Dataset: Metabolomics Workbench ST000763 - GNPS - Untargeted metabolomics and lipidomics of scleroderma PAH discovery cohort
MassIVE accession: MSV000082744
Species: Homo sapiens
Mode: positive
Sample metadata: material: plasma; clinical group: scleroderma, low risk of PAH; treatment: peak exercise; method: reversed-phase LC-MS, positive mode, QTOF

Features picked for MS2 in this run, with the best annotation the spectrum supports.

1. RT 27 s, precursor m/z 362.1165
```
[120.0809,5] = C8H10N+
[136.0753,4] = C8H10NO+ (*c1ncc(C)c(OC)c1C)
[149.0706,9] = C8H9N2O+ (*c1nc2ccc(OC)cc2[nH]1)
[150.0914,15] = C9H12NO+ (*Cc1ncc(C)c(OC)c1C)
[151.0991,3] = C9H13NO+•
[166.0863,4] = C9H12NO2+
[167.0278,1] = C7H7N2OS+
[168.1013,6] = C9H14NO2+
[195.0219,6] = C8H7N2O2S+
[214.0525,5]
[268.1071,3] = C15H14N3O2+ (loss of C2H6O2S)
[283.1315,3] = C16H17N3O2+•
[298.1543,15] = C17H20N3O2+ (loss of O2S)
[362.1166,100] = precursor
```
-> Omeprazole sulfone, COc1ccc2nc(S(=O)(=O)Cc3ncc(C)c(OC)c3C)[nH]c2c1; C17H19N3O4S, [M+H]+. No standard was run. Class: Benzimidazoles.
Chance of each structure for C17H19N3O4S [M+H]+: Omeprazole sulfone, COc1ccc2nc(S(=O)(=O)Cc3ncc(C)c(OC)c3C)[nH]c2c1, p=0.94 | not listed, p=0.06

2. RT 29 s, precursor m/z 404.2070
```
[69.0355,10]
[93.0710,11] = C7H9+
[105.0704,94] = C8H9+
[111.0444,6] = C6H7O2+
[119.0495,6] = C8H7O+
[121.0651,87] = C8H9O+
[129.0548,17] = C6H9O3+
[147.0653,22] = C6H11O4+
[263.0917,4]
[267.1233,48] = C14H19O5+
[281.1028,13] = C14H17O6+
[369.1706,13] = C22H25O5+ (loss of H2O + NH3)
[387.1801,100] = C22H27O6+ (loss of NH3)
[404.2066,41] = precursor
```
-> Ion C22H30NO6+, likely [M+NH4]+ of C22H26O6; structure open.
Chance of each structure for C22H26O6 [M+NH4]+: Cc1ccc(C2OC3COC(c4ccc(C)cc4)OC3C(C(O)CO)O2)cc1, p=0.47 | Cc1cccc(C2OC3COC(c4cccc(C)c4)OC3C(C(O)CO)O2)c1, p=0.06 | Cc1ccccc1C1OC2COC(c3ccccc3C)OC2C(C(O)CO)O1, p=0.05 | Cc1ccc(C2OCC(C3OC(c4ccc(C)cc4)OC3C(O)CO)O2)cc1, p=0.04 | not listed, p=0.38

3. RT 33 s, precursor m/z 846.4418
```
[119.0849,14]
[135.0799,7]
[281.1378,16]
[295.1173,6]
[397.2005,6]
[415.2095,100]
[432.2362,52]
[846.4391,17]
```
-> No confident match or formula.

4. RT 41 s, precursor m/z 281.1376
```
[69.0355,15]
[85.0305,6]
[88.0231,8]
[91.0555,10]
[105.0703,8] = C8H9+
[107.0868,32]
[116.0527,26]
[119.0839,7]
[129.0546,9] = C6H9O3+
[133.0648,39] = C9H9O+
[135.0806,100] = C9H11O+
[147.0653,13] = C6H11O4+
[148.0253,15]
[281.1394,81] = precursor
```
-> The ion is C15H21O5+.

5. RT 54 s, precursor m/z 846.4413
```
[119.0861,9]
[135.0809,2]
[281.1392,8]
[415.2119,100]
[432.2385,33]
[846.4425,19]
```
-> No confident match or formula.

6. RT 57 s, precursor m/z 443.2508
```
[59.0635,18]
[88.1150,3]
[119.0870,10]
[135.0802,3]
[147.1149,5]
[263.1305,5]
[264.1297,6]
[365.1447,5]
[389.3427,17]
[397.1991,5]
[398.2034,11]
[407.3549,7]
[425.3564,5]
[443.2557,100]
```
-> No annotation.

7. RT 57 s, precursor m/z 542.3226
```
[86.0971,1]
[104.1076,5] = C5H14NO+
[125.0002,1] = C2H6O4P+
[184.0733,31] = C5H15NO4P+
[469.1187,1]
[524.3141,11] = C28H47NO6P+ (loss of H2O)
[525.1819,2]
[540.6022,1]
[542.3240,100] = precursor
```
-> Lipid: LPC 20:5 (C28H48NO7P, [M+H]+).

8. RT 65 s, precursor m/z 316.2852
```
[81.0705,3]
[95.0867,5] = C7H11+
[109.1014,4] = C8H13+
[123.1158,4]
[141.1275,4] = C9H17O+
[155.1427,3]
[235.2419,6] = C17H31+ (loss of CH7NO3)
[245.2250,13]
[253.2526,5] = C17H33O+ (loss of CH5NO2)
[263.2354,20]
[281.2470,100] = C18H33O2+ (loss of H2O + NH3)
[298.2763,4]
[299.2574,50] = C18H35O3+ (loss of NH3)
[316.2851,16] = precursor
```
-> Ion C18H38NO3+, likely [M+NH4]+ of C18H34O3; structure open. Class: Fatty Acyls.
Chance of each structure for C18H34O3 [M+NH4]+: 10-Oxooctadecanoic acid, CCCCCCCCC(=O)CCCCCCCCC(=O)O, p=0.19 | FA 18:1+1O, CCCCCCCCC1OC1CCCCCCCC(=O)O, p=0.13 | 9-Oxooctadecanoic acid, CCCCCCCCCC(=O)CCCCCCCC(=O)O, p=0.10 | 8-oxo-octadecanoic acid, CCCCCCCCCCC(=O)CCCCCCC(=O)O, p=0.03 | 12-Oxooctadecanoic acid, CCCCCCC(=O)CCCCCCCCCCC(=O)O, p=0.03 | not listed, p=0.52

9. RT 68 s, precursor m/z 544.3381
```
[86.0973,1]
[104.1077,4] = C5H14NO+
[124.9992,2] = C2H6O4P+
[184.0733,40] = C5H15NO4P+
[457.2927,1]
[526.3270,10]
[544.3397,100] = precursor
```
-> Level 3: LPC 20:4 | C28H50NO7P | [M+H]+. Double-bond position and branching are not determined.

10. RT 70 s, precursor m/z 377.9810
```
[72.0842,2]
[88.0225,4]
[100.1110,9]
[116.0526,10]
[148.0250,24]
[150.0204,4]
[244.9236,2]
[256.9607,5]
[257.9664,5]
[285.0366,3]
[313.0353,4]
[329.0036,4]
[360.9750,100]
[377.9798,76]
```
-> No confident match or formula.

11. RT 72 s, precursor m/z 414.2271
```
[88.1133,2]
[107.0872,2]
[119.0855,18] = C9H11+
[133.0654,13] = C9H9O+
[135.0807,9] = C9H11O+
[199.1125,3]
[201.1286,3]
[207.1025,8] = C12H15O3+
[247.1293,2]
[263.1290,23] = C15H19O4+
[397.2019,100] = C24H29O5+ (loss of NH3)
[405.7844,3]
[414.2287,3] = precursor
```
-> Ion C24H32NO5+, likely [M+NH4]+ of C24H28O5; structure open.

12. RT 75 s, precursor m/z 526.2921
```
[62.0623,1]
[131.0862,1]
[311.2386,1]
[354.2794,2] = C24H36NO+
[385.2744,35] = C25H37O3+
[465.2399,1]
[467.2760,4]
[508.2821,15] = C27H43NO6P+ (loss of H2O)
[524.6227,1]
[526.2941,100] = precursor
```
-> Level 3: LPE 22:6 | C27H44NO7P | [M+H]+.

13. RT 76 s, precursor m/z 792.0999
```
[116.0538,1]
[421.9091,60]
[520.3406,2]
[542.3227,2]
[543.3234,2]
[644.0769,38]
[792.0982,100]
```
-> Unknown.

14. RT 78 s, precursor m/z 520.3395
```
[60.0837,2]
[86.0979,5]
[104.1074,18] = C5H14NO+
[125.0000,7] = C2H6O4P+
[166.0629,3] = C5H13NO3P+
[184.0728,56] = C5H15NO4P+
[258.1094,5] = C8H21NO6P+
[337.2741,7] = C21H37O3+
[443.2554,4] = C23H40O6P+ (loss of C3H11NO)
[502.3287,59] = C26H49NO6P+ (loss of H2O)
[518.6862,5]
[520.3381,100] = precursor
```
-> Level 3: LPC 18:2 | C26H50NO7P | [M+H]+.

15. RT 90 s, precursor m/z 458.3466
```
[89.0599,5]
[121.0651,9] = C8H9O+
[133.0856,9]
[165.0914,10] = C10H13O2+
[177.1118,3]
[209.1164,6]
[227.1286,2]
[247.2053,6] = C17H27O+
[291.2328,9]
[315.1801,55] = C16H27O6+
[441.3215,95] = C25H45O6+ (loss of NH3)
[458.3477,100] = precursor
```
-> Ion C25H48NO6+, likely [M+NH4]+ of C25H44O6; structure open. Class: Benzene and substituted derivatives.
Chance of each structure for C25H44O6 [M+NH4]+: CCCCCCC(C)(C)c1ccc(OCCOCCOCCOCCOCCO)cc1, p=0.50 | CCCCCCCCCc1ccc(OCCOCCOCCOCCOCCO)cc1, p=0.06 | CCC(C)CCC(CC)c1ccc(OCCOCCOCCOCCOCCO)cc1, p=0.04 | CCCCCC(C)(CC)c1ccc(OCCOCCOCCOCCOCCO)cc1, p=0.04 | not listed, p=0.36

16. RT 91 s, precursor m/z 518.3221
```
[104.1076,9] = C5H14NO+
[146.9813,6] = C2H5NaO4P+
[313.2747,10] = C19H37O3+
[459.2487,86] = C21H41NaO7P+ (loss of C3H9N)
[518.3222,100] = precursor
```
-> LPC 16:0, C24H50NO7P, [M+Na]+ (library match). Belongs to lysophosphatidylcholine.

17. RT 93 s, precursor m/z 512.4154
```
[89.0607,8] = C4H9O2+
[133.0858,16] = C6H13O3+
[177.1113,8]
[221.1387,2]
[239.1486,2]
[283.1759,3] = C12H27O7+
[327.2017,63] = C14H31O8+
[495.3887,15] = C26H55O8+ (loss of NH3)
[512.4146,100] = precursor
```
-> Ion C26H58NO8+, likely [M+NH4]+ of C26H54O8; structure open. Class: Organooxygen compounds.
Chance of each structure for C26H54O8 [M+NH4]+: Dodecylheptaglycol, CCCCCCCCCCCCOCCOCCOCCOCCOCCOCCOCCO, p=0.18 | CCCCCCCCCCC(C)OCCOCCOCCOCCOCCOCCOCCO (in silico), p=0.07 | CCCCCCCC(CCCC)OCCOCCOCCOCCOCCOCCOCCO, p=0.06 | not listed, p=0.69

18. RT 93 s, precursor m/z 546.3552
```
[86.0971,1]
[104.1081,5] = C5H14NO+
[124.9999,1] = C2H6O4P+
[184.0735,24] = C5H15NO4P+
[258.1104,1]
[291.2308,1]
[363.2895,1]
[403.2329,1]
[469.2719,1]
[528.3456,12] = C28H51NO6P+ (loss of H2O)
[529.3723,5]
[544.6100,1]
[546.3560,100] = precursor
```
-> Lipid: LPC 20:3 (C28H52NO7P, [M+H]+).

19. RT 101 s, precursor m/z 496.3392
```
[86.0977,2]
[104.1076,10] = C5H14NO+
[124.9997,2] = C2H6O4P+
[166.0620,1]
[184.0732,41] = C5H15NO4P+
[258.1096,1]
[313.2744,3] = C19H37O3+
[419.2560,1]
[478.3298,20] = C24H49NO6P+ (loss of H2O)
[494.7607,1]
[496.3388,100] = precursor
```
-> [M+H]+ of LPC 16:0, C24H50NO7P (rule-based lipid annotation).

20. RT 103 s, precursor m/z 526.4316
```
[89.0605,3]
[133.0849,6]
[177.1121,3]
[221.1371,1]
[239.1482,1]
[271.2617,1]
[315.2883,2]
[327.2011,12] = C14H31O8+
[465.3794,1]
[509.4052,40] = C27H57O8+ (loss of NH3)
[526.4310,100] = precursor
```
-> Ion C27H60NO8+, likely [M+NH4]+ of C27H56O8; structure open. Class: Organooxygen compounds.
Chance of each structure for C27H56O8 [M+NH4]+: CCCCCCCCCCCCCOCCOCCOCCOCCOCCOCCOCCO, p=0.38 | CC(C)CCCCCCCCCCOCCOCCOCCOCCOCCOCCOCCO, p=0.09 | not listed, p=0.53

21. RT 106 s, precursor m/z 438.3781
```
[71.0882,2]
[89.0613,6]
[133.0853,10]
[177.1102,3]
[239.1480,27] = C10H23O6+
[385.3103,4]
[403.3221,5]
[421.3523,100] = C23H49O6+ (loss of NH3)
[438.3776,85] = precursor
```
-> Ion C23H52NO6+, likely [M+NH4]+ of C23H48O6; structure open. Class: Organooxygen compounds.
Chance of each structure for C23H48O6 [M+NH4]+: 2-[2-[2-[2-(2-tridecoxyethoxy)ethoxy]ethoxy]ethoxy]ethanol, CCCCCCCCCCCCCOCCOCCOCCOCCOCCO, p=0.46 | not listed, p=0.54

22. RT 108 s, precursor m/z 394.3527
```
[71.0874,3]
[89.0615,6]
[133.0858,7]
[177.1080,4]
[195.1221,27] = C8H19O5+
[334.1699,5]
[377.3266,100] = C21H45O5+ (loss of NH3)
[394.3511,41] = precursor
```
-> Ion C21H48NO5+, likely [M+NH4]+ of C21H44O5; structure open. Class: Organooxygen compounds.
Chance of each structure for C21H44O5 [M+NH4]+: 2-[2-[2-(2-tridecoxyethoxy)ethoxy]ethoxy]ethanol, CCCCCCCCCCCCCOCCOCCOCCOCCO, p=0.26 | 2-[2-[2-[2-(11-methyldodecoxy)ethoxy]ethoxy]ethoxy]ethanol, CC(C)CCCCCCCCCCOCCOCCOCCOCCO, p=0.03 | not listed, p=0.71

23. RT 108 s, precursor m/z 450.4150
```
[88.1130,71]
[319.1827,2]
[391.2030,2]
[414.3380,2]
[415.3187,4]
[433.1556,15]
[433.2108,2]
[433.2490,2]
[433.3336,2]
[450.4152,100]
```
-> No confident match or formula.

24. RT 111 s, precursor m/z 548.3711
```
[104.1084,4]
[119.0864,9] = C9H11+
[125.0010,1]
[133.0655,2] = C9H9O+
[184.0736,17] = C5H15NO4P+
[263.1277,3] = C15H19O4+
[307.1183,1]
[397.2014,3]
[407.3157,2] = C25H43O4+
[411.1778,1]
[489.2353,6]
[530.3621,7] = C28H53NO6P+ (loss of H2O)
[531.2747,33]
[548.3698,100] = precursor
```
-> Fragments are those of a lysophosphatidylcholine. Mass fits LPC 20:2, C28H54NO7P, as [M+H]+.

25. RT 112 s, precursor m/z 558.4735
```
[127.1107,4]
[189.1641,5] = C14H21+
[207.1734,7]
[225.1834,5]
[245.2262,10] = C18H29+
[261.2057,4]
[263.2377,20] = C18H31O+
[281.2481,100] = C18H33O2+
[299.2580,24] = C18H35O3+
[317.2695,64] = C18H37O4+
[505.4264,21] = C32H57O4+ (loss of 2 H2O + NH3)
[523.4358,34] = C32H59O5+ (loss of H2O + NH3)
[541.4457,28] = C32H61O6+ (loss of NH3)
[558.4724,43] = precursor
```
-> Tentative composition C32H64NO6+.

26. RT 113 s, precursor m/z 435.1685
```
[117.0099,6]
[129.0125,1]
[147.0207,4] = C5H8O3P+
[159.0217,2] = C6H8O3P+
[165.0332,11]
[183.0413,15]
[215.0844,3] = C10H16O3P+
[229.0027,45] = C5H11O6P2+
[334.1687,1]
[352.1959,2]
[379.1075,10] = C15H25O7P2+ (loss of C4H8)
[417.1469,1]
[417.1664,1]
[435.1690,100] = precursor
```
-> Ion C19H33O7P2+, likely [M+H]+ of C19H32O7P2; structure open. Class: Benzene and substituted derivatives.
Chance of each structure for C19H32O7P2 [M+H]+: CC(C)(C)c1ccc(OP2OCC(CO)(COP(O)O)CO2)c(C(C)(C)C)c1 (in silico), p=0.20 | not listed, p=0.80

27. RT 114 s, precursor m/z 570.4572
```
[89.0614,9]
[133.0870,21] = C6H13O3+
[177.1129,14] = C8H17O4+
[221.1390,4] = C10H21O5+
[265.1665,2]
[283.1769,3] = C12H27O7+
[327.2020,5] = C14H31O8+
[371.2291,74] = C16H35O9+
[511.2818,4]
[512.3621,3]
[553.4332,17] = C29H61O9+ (loss of NH3)
[568.6432,2]
[570.4573,100] = precursor
```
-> Ion C29H64NO9+, likely [M+NH4]+ of C29H60O9; structure open. Class: Organooxygen compounds.
Chance of each structure for C29H60O9 [M+NH4]+: CCCCCCCCCCCC(C)OCCOCCOCCOCCOCCOCCOCCOCCO, p=0.23 | CCCCCCCCCCCCCOCCOCCOCCOCCOCCOCCOCCOCCO, p=0.06 | CCCCCCC(CCCCCC)OCCOCCOCCOCCOCCOCCOCCOCCO (in silico), p=0.03 | not listed, p=0.68

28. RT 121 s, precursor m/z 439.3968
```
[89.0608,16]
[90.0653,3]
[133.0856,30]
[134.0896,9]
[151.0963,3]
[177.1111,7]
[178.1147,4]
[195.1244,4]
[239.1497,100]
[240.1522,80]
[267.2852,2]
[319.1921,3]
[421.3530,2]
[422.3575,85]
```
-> Not annotated.

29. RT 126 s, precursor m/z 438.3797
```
[89.0608,19]
[133.0862,34]
[151.0961,4] = C6H15O4+
[177.1122,11]
[195.1225,5] = C8H19O5+
[239.1488,100] = C10H23O6+
[421.3519,58] = C23H49O6+ (loss of NH3)
[438.3779,64] = precursor
```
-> Ion C23H52NO6+, likely [M+NH4]+ of C23H48O6; structure open. Class: Organooxygen compounds.
Chance of each structure for C23H48O6 [M+NH4]+: 2-[2-[2-[2-(2-tridecoxyethoxy)ethoxy]ethoxy]ethoxy]ethanol, CCCCCCCCCCCCCOCCOCCOCCOCCOCCO, p=0.20 | CCCCCCCCCCCC(C)OCCOCCOCCOCCOCCO (in silico), p=0.08 | CC(C)CC(C)CCCC(C)CCOCCOCCOCCOCCOCCO, p=0.03 | not listed, p=0.69

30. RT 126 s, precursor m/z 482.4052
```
[89.0606,12]
[133.0860,19]
[177.1119,11]
[195.1216,2]
[239.1484,3] = C10H23O6+
[283.1754,83] = C12H27O7+
[465.3793,35] = C25H53O7+ (loss of NH3)
[482.4044,100] = precursor
```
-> Ion C25H56NO7+, likely [M+NH4]+ of C25H52O7; structure open. Class: Organooxygen compounds.
Chance of each structure for C25H52O7 [M+NH4]+: CCCCCCCCCCCCCOCCOCCOCCOCCOCCOCCO, p=0.22 | CCCCCCCCCCCC(C)OCCOCCOCCOCCOCCOCCO (in silico), p=0.10 | not listed, p=0.68

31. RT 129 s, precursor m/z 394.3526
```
[89.0612,19]
[133.0865,23]
[151.0965,5] = C6H15O4+
[177.1127,8]
[195.1231,100] = C8H19O5+
[377.3272,69] = C21H45O5+ (loss of NH3)
[394.3535,47] = precursor
```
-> Ion C21H48NO5+, likely [M+NH4]+ of C21H44O5; structure open. Class: Organooxygen compounds.
Chance of each structure for C21H44O5 [M+NH4]+: 2-[2-[2-(2-tridecoxyethoxy)ethoxy]ethoxy]ethanol, CCCCCCCCCCCCCOCCOCCOCCOCCO, p=0.26 | 2-[2-[2-[2-(11-methyldodecoxy)ethoxy]ethoxy]ethoxy]ethanol, CC(C)CCCCCCCCCCOCCOCCOCCOCCO, p=0.03 | not listed, p=0.71

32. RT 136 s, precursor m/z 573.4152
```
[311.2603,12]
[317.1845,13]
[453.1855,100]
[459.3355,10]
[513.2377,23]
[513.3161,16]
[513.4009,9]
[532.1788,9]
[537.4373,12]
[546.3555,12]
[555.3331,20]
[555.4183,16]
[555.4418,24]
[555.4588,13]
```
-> Unassigned.

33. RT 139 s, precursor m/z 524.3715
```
[60.0832,1]
[86.0977,3]
[104.1077,14] = C5H14NO+
[125.0000,5] = C2H6O4P+
[166.0626,2] = C5H13NO3P+
[184.0731,44] = C5H15NO4P+
[258.1096,4] = C8H21NO6P+
[341.3060,8] = C21H41O3+
[447.2861,4] = C23H44O6P+ (loss of C3H11NO)
[506.3612,48] = C26H53NO6P+ (loss of H2O)
[522.7015,4]
[524.3704,100] = precursor
```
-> Lipid: LPC 18:0 (C26H54NO7P, [M+H]+).
